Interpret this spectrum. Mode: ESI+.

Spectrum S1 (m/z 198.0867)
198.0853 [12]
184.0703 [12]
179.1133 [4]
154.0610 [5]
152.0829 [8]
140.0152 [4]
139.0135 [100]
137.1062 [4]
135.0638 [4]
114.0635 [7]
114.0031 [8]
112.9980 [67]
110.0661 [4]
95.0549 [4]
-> Ion C8H12N3O3+; neutral C8H11N3O3, RDBE 5; structure open. Retention 0.3 min.
Fragment ions: 112.9980: C3HN2O3+ loss of C5H11N; 114.0635: C4H8N3O+ loss of C4H4O2; 139.0135: C5H3N2O3+ loss of C3H9N; 154.0610: C6H8N3O2+ loss of C2H4O; 184.0703: C7H10N3O3+ loss of CH2; 198.0853: C8H12N3O3+ (precursor)

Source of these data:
Source given for the study: animalia
MS platform: maXis
Preparation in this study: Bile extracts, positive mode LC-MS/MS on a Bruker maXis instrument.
Method: positive mode LC-MS/MS, maXis
Material: bile
Data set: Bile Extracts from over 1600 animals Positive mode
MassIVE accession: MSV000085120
